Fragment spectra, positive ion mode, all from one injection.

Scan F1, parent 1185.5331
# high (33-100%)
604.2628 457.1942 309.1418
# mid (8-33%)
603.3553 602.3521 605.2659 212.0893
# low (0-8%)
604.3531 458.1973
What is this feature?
Unassigned. It comes off at 313 s.

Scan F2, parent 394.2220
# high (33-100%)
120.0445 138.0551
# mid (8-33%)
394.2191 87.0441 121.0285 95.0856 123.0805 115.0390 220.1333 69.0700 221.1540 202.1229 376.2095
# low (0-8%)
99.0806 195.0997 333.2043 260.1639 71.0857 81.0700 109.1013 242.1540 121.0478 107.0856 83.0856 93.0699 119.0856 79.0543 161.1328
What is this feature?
C21H32NO6+; most likely C21H31NO6 as [M+H]+. No structure assigned. (p = 0.90). It comes off at 304 s.
Assigned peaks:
- 394.2191: C21H32NO6+ (precursor)
- 260.1639: C16H22NO2+
- 242.1540: C16H20NO+
- 221.1540: C14H21O2+
- 220.1333: C13H18NO2+
- 202.1229: C13H16NO+
- 161.1328: C12H17+
- 138.0551: C7H8NO2+
- 123.0805: C8H11O+
- 121.0285: C7H5O2+
- 120.0445: C7H6NO+
- 119.0856: C9H11+
- 115.0390: C5H7O3+
- 109.1013: C8H13+
- 107.0856: C8H11+
- 99.0806: C6H11O+
- 95.0856: C7H11+
- 93.0699: C7H9+
- 87.0441: C4H7O2+
- 83.0856: C6H11+
- 81.0700: C6H9+
- 79.0543: C6H7+
- 71.0857: C5H11+
- 69.0700: C5H9+

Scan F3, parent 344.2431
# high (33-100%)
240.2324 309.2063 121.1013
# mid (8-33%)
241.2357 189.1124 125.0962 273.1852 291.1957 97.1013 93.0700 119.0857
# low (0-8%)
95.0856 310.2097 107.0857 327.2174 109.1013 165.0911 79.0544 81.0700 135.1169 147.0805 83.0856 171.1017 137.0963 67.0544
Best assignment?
Composition C18H34NO5+; not identified further. (p = 1.00). It comes off at 312 s.
Assigned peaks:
- 327.2174: C18H31O5+
- 309.2063: C18H29O4+
- 291.1957: C18H27O3+
- 273.1852: C18H25O2+
- 240.2324: C15H30NO+
- 189.1124: C9H17O4+
- 171.1017: C9H15O3+
- 165.0911: C10H13O2+
- 147.0805: C10H11O+
- 137.0963: C9H13O+
- 135.1169: C10H15+
- 125.0962: C8H13O+
- 119.0857: C9H11+
- 109.1013: C8H13+
- 107.0857: C8H11+
- 97.1013: C7H13+
- 95.0856: C7H11+
- 93.0700: C7H9+
- 83.0856: C6H11+
- 81.0700: C6H9+
- 79.0544: C6H7+
- 67.0544: C5H7+

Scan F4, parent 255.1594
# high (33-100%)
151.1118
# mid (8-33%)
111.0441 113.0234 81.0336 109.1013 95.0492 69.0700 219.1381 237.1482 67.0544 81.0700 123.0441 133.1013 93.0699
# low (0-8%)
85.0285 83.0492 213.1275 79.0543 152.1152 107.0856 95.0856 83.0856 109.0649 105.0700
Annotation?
Composition C14H23O4+; not identified further. (p = 0.99). It comes off at 305 s.
Assigned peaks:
- 237.1482: C14H21O3+
- 219.1381: C14H19O2+
- 151.1118: C10H15O+
- 123.0441: C7H7O2+
- 113.0234: C5H5O3+
- 111.0441: C6H7O2+
- 109.1013: C8H13+
- 109.0649: C7H9O+
- 107.0856: C8H11+
- 105.0700: C8H9+
- 95.0856: C7H11+
- 95.0492: C6H7O+
- 93.0699: C7H9+
- 85.0285: C4H5O2+
- 83.0856: C6H11+
- 83.0492: C5H7O+
- 81.0700: C6H9+
- 81.0336: C5H5O+
- 79.0543: C6H7+
- 69.0700: C5H9+
- 67.0544: C5H7+

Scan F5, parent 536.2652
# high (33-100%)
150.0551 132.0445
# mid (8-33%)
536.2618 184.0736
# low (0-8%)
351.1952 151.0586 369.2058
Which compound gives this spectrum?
Unknown. It comes off at 309 s.

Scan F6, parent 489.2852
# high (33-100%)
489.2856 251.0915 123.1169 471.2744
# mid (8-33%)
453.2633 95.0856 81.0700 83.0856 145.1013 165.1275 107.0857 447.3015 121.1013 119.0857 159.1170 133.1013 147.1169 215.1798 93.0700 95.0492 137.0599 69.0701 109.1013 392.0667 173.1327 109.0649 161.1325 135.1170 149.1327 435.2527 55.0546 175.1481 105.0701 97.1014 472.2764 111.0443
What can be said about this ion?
Best ion formula, uncertain: C28H41O7+. (p = 0.81). It comes off at 311 s.
Assigned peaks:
- 489.2856: C28H41O7+ (precursor)
- 471.2744: C28H39O6+
- 453.2633: C28H37O5+
- 435.2527: C28H35O4+
- 251.0915: C13H15O5+
- 215.1798: C16H23+
- 175.1481: C13H19+
- 173.1327: C13H17+
- 165.1275: C11H17O+
- 161.1325: C12H17+
- 159.1170: C12H15+
- 149.1327: C11H17+
- 147.1169: C11H15+
- 145.1013: C11H13+
- 137.0599: C8H9O2+
- 135.1170: C10H15+
- 119.0857: C9H11+
- 111.0443: C6H7O2+
- 109.1013: C8H13+
- 109.0649: C7H9O+
- 107.0857: C8H11+
- 105.0701: C8H9+
- 97.1014: C7H13+
- 95.0856: C7H11+
- 95.0492: C6H7O+
- 93.0700: C7H9+
- 83.0856: C6H11+
- 81.0700: C6H9+
- 69.0701: C5H9+
- 55.0546: C4H7+

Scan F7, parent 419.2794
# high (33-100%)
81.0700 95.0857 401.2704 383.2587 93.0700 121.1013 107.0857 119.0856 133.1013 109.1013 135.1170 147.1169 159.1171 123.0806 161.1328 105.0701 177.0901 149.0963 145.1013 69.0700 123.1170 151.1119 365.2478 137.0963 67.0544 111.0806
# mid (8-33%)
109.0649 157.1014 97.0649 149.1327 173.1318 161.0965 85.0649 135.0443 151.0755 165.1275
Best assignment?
Composition C25H39O5+; not identified further. (p = 1.00). It comes off at 304 s.
Assigned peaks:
- 401.2704: C25H37O4+
- 383.2587: C25H35O3+
- 365.2478: C25H33O2+
- 173.1318: C13H17+
- 165.1275: C11H17O+
- 161.1328: C12H17+
- 161.0965: C11H13O+
- 159.1171: C12H15+
- 157.1014: C12H13+
- 151.1119: C10H15O+
- 151.0755: C9H11O2+
- 149.1327: C11H17+
- 149.0963: C10H13O+
- 147.1169: C11H15+
- 145.1013: C11H13+
- 137.0963: C9H13O+
- 135.1170: C10H15+
- 135.0443: C8H7O2+
- 123.0806: C8H11O+
- 119.0856: C9H11+
- 111.0806: C7H11O+
- 109.1013: C8H13+
- 109.0649: C7H9O+
- 107.0857: C8H11+
- 105.0701: C8H9+
- 97.0649: C6H9O+
- 95.0857: C7H11+
- 93.0700: C7H9+
- 85.0649: C5H9O+
- 81.0700: C6H9+
- 69.0700: C5H9+
- 67.0544: C5H7+

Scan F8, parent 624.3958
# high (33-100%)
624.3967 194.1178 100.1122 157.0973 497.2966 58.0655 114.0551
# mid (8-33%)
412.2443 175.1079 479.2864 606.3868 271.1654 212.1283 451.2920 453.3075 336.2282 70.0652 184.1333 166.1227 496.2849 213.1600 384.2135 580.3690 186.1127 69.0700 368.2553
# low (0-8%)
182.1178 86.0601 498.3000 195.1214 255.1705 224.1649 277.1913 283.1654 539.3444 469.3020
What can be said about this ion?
C31H54N5O8+; most likely C31H53N5O8 as [M+H]+. No structure assigned. (p = 0.97). It comes off at 304 s.
Assigned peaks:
- 624.3967: C31H54N5O8+ (precursor)
- 606.3868: C31H52N5O7+
- 580.3690: C29H50N5O7+
- 539.3444: C27H47N4O7+
- 497.2966: C24H41N4O7+
- 479.2864: C24H39N4O6+
- 469.3020: C23H41N4O6+
- 453.3075: C23H41N4O5+
- 451.2920: C23H39N4O5+
- 412.2443: C20H34N3O6+
- 384.2135: C18H30N3O6+
- 368.2553: C19H34N3O4+
- 336.2282: C18H30N3O3+
- 283.1654: C14H23N2O4+
- 277.1913: C16H25N2O2+
- 271.1654: C13H23N2O4+
- 255.1705: C13H23N2O3+
- 224.1649: C13H22NO2+
- 213.1600: C11H21N2O2+
- 212.1283: C11H18NO3+
- 194.1178: C11H16NO2+
- 186.1127: C9H16NO3+
- 184.1333: C10H18NO2+
- 182.1178: C10H16NO2+
- 175.1079: C7H15N2O3+
- 166.1227: C10H16NO+
- 157.0973: C7H13N2O2+
- 114.0551: C5H8NO2+
- 100.1122: C6H14N+
- 86.0601: C4H8NO+
- 70.0652: C4H8N+
- 69.0700: C5H9+
- 58.0655: C3H8N+

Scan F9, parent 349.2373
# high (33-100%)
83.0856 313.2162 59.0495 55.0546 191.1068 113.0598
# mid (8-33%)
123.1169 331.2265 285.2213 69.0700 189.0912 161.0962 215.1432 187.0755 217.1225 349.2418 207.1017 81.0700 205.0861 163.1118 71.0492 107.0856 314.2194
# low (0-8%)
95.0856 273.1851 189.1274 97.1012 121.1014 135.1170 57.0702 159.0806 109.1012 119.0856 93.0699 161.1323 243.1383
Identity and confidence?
Composition C21H33O4+; not identified further. (p = 1.00). It comes off at 305 s.
Assigned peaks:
- 349.2418: C21H33O4+ (precursor)
- 331.2265: C21H31O3+
- 313.2162: C21H29O2+
- 285.2213: C20H29O+
- 273.1851: C18H25O2+
- 217.1225: C14H17O2+
- 215.1432: C15H19O+
- 207.1017: C12H15O3+
- 205.0861: C12H13O3+
- 191.1068: C12H15O2+
- 189.1274: C13H17O+
- 189.0912: C12H13O2+
- 187.0755: C12H11O2+
- 163.1118: C11H15O+
- 161.1323: C12H17+
- 161.0962: C11H13O+
- 159.0806: C11H11O+
- 135.1170: C10H15+
- 119.0856: C9H11+
- 113.0598: C6H9O2+
- 109.1012: C8H13+
- 107.0856: C8H11+
- 97.1012: C7H13+
- 95.0856: C7H11+
- 93.0699: C7H9+
- 83.0856: C6H11+
- 81.0700: C6H9+
- 71.0492: C4H7O+
- 69.0700: C5H9+
- 59.0495: C3H7O+
- 57.0702: C4H9+
- 55.0546: C4H7+

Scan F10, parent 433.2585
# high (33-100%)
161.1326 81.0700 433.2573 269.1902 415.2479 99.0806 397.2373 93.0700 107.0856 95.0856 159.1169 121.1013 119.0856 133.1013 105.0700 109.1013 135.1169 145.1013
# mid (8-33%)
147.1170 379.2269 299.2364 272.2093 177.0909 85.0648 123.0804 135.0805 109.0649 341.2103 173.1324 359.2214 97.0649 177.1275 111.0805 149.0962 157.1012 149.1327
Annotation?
Composition C25H37O6+; not identified further. (p = 0.99). It comes off at 312 s.
Assigned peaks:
- 433.2573: C25H37O6+ (precursor)
- 415.2479: C25H35O5+
- 397.2373: C25H33O4+
- 379.2269: C25H31O3+
- 359.2214: C22H31O4+
- 341.2103: C22H29O3+
- 299.2364: C21H31O+
- 269.1902: C19H25O+
- 177.1275: C12H17O+
- 177.0909: C11H13O2+
- 173.1324: C13H17+
- 161.1326: C12H17+
- 159.1169: C12H15+
- 157.1012: C12H13+
- 149.1327: C11H17+
- 149.0962: C10H13O+
- 147.1170: C11H15+
- 145.1013: C11H13+
- 135.1169: C10H15+
- 135.0805: C9H11O+
- 123.0804: C8H11O+
- 119.0856: C9H11+
- 111.0805: C7H11O+
- 109.1013: C8H13+
- 109.0649: C7H9O+
- 107.0856: C8H11+
- 105.0700: C8H9+
- 99.0806: C6H11O+
- 97.0649: C6H9O+
- 95.0856: C7H11+
- 93.0700: C7H9+
- 85.0648: C5H9O+
- 81.0700: C6H9+

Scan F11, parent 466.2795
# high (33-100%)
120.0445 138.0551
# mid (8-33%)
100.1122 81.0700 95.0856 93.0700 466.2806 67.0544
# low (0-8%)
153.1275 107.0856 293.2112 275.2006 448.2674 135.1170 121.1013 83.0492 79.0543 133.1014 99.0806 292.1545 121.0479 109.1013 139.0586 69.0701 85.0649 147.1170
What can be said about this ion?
C25H40NO7+; most likely C25H39NO7 as [M+H]+. No structure assigned. (p = 0.84). It comes off at 306 s.
Assigned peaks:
- 466.2806: C25H40NO7+ (precursor)
- 293.2112: C18H29O3+
- 292.1545: C16H22NO4+
- 275.2006: C18H27O2+
- 153.1275: C10H17O+
- 147.1170: C11H15+
- 138.0551: C7H8NO2+
- 135.1170: C10H15+
- 120.0445: C7H6NO+
- 109.1013: C8H13+
- 107.0856: C8H11+
- 100.1122: C6H14N+
- 99.0806: C6H11O+
- 95.0856: C7H11+
- 93.0700: C7H9+
- 85.0649: C5H9O+
- 83.0492: C5H7O+
- 81.0700: C6H9+
- 79.0543: C6H7+
- 69.0701: C5H9+
- 67.0544: C5H7+

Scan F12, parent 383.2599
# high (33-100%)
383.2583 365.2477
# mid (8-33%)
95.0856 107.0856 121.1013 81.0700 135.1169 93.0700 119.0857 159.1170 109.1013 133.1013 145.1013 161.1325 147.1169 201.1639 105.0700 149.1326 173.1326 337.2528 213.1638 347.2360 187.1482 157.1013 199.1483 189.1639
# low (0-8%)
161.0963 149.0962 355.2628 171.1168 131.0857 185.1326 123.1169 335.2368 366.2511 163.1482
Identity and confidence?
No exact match. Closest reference: 9-acetyl-17-hydroxy-10,14-dimethyl-20-oxahexacyclo[11.9.0.0<2,10>.0<4,9>.0<14, 19>.0<19,21>]docosane, CC(=O)C12CCCCC1CC1C3CC4OC45CC(O)CCC5(C)C3CCC12C ([M+H]+ 387.2894), shifted by -4.0313 (-H4). That gives C25H34O3 ([M+H]+). Treat the relationship as a lead only. It comes off at 312 s.
Assigned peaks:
- 383.2583: C25H35O3+ (precursor)
- 365.2477: C25H33O2+
- 347.2360: C25H31O+
- 213.1638: C16H21+
- 201.1639: C15H21+
- 199.1483: C15H19+
- 187.1482: C14H19+
- 185.1326: C14H17+
- 173.1326: C13H17+
- 171.1168: C13H15+
- 161.1325: C12H17+
- 159.1170: C12H15+
- 157.1013: C12H13+
- 149.1326: C11H17+
- 147.1169: C11H15+
- 145.1013: C11H13+
- 135.1169: C10H15+
- 131.0857: C10H11+
- 119.0857: C9H11+
- 109.1013: C8H13+
- 107.0856: C8H11+
- 105.0700: C8H9+
- 95.0856: C7H11+
- 93.0700: C7H9+
- 81.0700: C6H9+

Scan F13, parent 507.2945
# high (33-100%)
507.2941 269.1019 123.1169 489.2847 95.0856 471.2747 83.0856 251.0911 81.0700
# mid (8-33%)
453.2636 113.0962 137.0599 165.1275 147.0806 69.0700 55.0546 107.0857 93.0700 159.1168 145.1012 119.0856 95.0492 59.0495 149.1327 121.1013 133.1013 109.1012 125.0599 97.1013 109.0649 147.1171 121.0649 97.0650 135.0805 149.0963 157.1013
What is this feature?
Composition C28H43O8+; not identified further. (p = 0.98). It comes off at 311 s.
Assigned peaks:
- 507.2941: C28H43O8+ (precursor)
- 489.2847: C28H41O7+
- 471.2747: C28H39O6+
- 453.2636: C28H37O5+
- 269.1019: C13H17O6+
- 251.0911: C13H15O5+
- 165.1275: C11H17O+
- 159.1168: C12H15+
- 157.1013: C12H13+
- 149.1327: C11H17+
- 149.0963: C10H13O+
- 147.1171: C11H15+
- 147.0806: C10H11O+
- 145.1012: C11H13+
- 137.0599: C8H9O2+
- 135.0805: C9H11O+
- 125.0599: C7H9O2+
- 121.0649: C8H9O+
- 119.0856: C9H11+
- 113.0962: C7H13O+
- 109.1012: C8H13+
- 109.0649: C7H9O+
- 107.0857: C8H11+
- 97.1013: C7H13+
- 97.0650: C6H9O+
- 95.0856: C7H11+
- 95.0492: C6H7O+
- 93.0700: C7H9+
- 83.0856: C6H11+
- 81.0700: C6H9+
- 69.0700: C5H9+
- 59.0495: C3H7O+
- 55.0546: C4H7+

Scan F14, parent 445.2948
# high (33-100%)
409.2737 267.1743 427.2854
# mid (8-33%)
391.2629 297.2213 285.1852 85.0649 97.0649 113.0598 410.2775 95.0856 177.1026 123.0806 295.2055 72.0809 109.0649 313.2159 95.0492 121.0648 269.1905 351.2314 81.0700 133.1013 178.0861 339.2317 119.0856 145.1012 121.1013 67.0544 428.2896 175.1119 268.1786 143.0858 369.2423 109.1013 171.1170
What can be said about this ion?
No annotation. It comes off at 303 s.

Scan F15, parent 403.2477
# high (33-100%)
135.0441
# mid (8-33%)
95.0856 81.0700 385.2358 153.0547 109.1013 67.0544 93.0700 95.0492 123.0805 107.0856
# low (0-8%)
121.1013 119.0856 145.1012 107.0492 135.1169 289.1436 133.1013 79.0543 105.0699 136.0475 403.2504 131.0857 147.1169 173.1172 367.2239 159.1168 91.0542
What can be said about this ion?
Composition C24H35O5+; not identified further. (p = 0.98). It comes off at 303 s.
Assigned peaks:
- 403.2504: C24H35O5+ (precursor)
- 289.1436: C17H21O4+
- 173.1172: C9H17O3+
- 159.1168: C12H15+
- 153.0547: C8H9O3+
- 147.1169: C11H15+
- 145.1012: C11H13+
- 135.1169: C10H15+
- 135.0441: C8H7O2+
- 131.0857: C10H11+
- 123.0805: C8H11O+
- 119.0856: C9H11+
- 109.1013: C8H13+
- 107.0856: C8H11+
- 107.0492: C7H7O+
- 105.0699: C8H9+
- 95.0856: C7H11+
- 95.0492: C6H7O+
- 93.0700: C7H9+
- 91.0542: C7H7+
- 81.0700: C6H9+
- 79.0543: C6H7+
- 67.0544: C5H7+

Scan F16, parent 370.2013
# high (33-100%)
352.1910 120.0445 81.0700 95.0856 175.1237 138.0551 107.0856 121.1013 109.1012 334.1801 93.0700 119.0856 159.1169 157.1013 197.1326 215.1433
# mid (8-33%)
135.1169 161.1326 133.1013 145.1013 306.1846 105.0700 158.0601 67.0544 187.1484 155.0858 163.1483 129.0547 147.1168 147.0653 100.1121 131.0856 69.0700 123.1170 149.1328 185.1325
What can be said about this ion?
Best ion formula, uncertain: C22H28NO4+. (p = 0.80). It comes off at 307 s.
Assigned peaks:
- 352.1910: C22H26NO3+
- 334.1801: C22H24NO2+
- 306.1846: C21H24NO+
- 215.1433: C15H19O+
- 197.1326: C15H17+
- 187.1484: C14H19+
- 185.1325: C14H17+
- 163.1483: C12H19+
- 161.1326: C12H17+
- 159.1169: C12H15+
- 158.0601: C10H8NO+
- 157.1013: C12H13+
- 155.0858: C12H11+
- 149.1328: C11H17+
- 147.1168: C11H15+
- 147.0653: C6H11O4+
- 145.1013: C11H13+
- 138.0551: C7H8NO2+
- 135.1169: C10H15+
- 131.0856: C10H11+
- 129.0547: C6H9O3+
- 120.0445: C7H6NO+
- 119.0856: C9H11+
- 109.1012: C8H13+
- 107.0856: C8H11+
- 105.0700: C8H9+
- 100.1121: C6H14N+
- 95.0856: C7H11+
- 93.0700: C7H9+
- 81.0700: C6H9+
- 69.0700: C5H9+
- 67.0544: C5H7+

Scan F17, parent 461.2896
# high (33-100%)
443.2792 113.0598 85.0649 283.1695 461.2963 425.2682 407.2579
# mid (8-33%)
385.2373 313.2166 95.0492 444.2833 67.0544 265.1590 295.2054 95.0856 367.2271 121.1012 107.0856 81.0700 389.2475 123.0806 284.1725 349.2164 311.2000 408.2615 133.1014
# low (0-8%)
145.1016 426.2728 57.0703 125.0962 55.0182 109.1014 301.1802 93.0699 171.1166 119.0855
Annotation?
No confident match or formula. It comes off at 313 s.

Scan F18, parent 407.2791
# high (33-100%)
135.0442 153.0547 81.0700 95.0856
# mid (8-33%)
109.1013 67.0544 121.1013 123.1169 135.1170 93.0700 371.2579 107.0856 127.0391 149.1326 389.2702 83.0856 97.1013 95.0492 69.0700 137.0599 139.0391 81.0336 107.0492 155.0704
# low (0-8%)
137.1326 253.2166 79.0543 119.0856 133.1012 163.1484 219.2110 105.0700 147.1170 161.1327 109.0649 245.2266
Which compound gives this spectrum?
Best ion formula, uncertain: C24H39O5+. (p = 0.78). It comes off at 308 s.
Assigned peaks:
- 389.2702: C24H37O4+
- 371.2579: C24H35O3+
- 253.2166: C16H29O2+
- 245.2266: C18H29+
- 219.2110: C16H27+
- 163.1484: C12H19+
- 161.1327: C12H17+
- 155.0704: C8H11O3+
- 153.0547: C8H9O3+
- 149.1326: C11H17+
- 147.1170: C11H15+
- 139.0391: C7H7O3+
- 137.1326: C10H17+
- 137.0599: C8H9O2+
- 135.1170: C10H15+
- 135.0442: C8H7O2+
- 127.0391: C6H7O3+
- 119.0856: C9H11+
- 109.1013: C8H13+
- 109.0649: C7H9O+
- 107.0856: C8H11+
- 107.0492: C7H7O+
- 105.0700: C8H9+
- 97.1013: C7H13+
- 95.0856: C7H11+
- 95.0492: C6H7O+
- 93.0700: C7H9+
- 83.0856: C6H11+
- 81.0700: C6H9+
- 81.0336: C5H5O+
- 79.0543: C6H7+
- 69.0700: C5H9+
- 67.0544: C5H7+

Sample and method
Sample origin: Alternaria
MS platform: Q Exactive
This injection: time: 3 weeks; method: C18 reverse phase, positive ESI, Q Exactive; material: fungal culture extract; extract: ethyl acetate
Study: Chemical and Genetic Fungal Diversity
MassIVE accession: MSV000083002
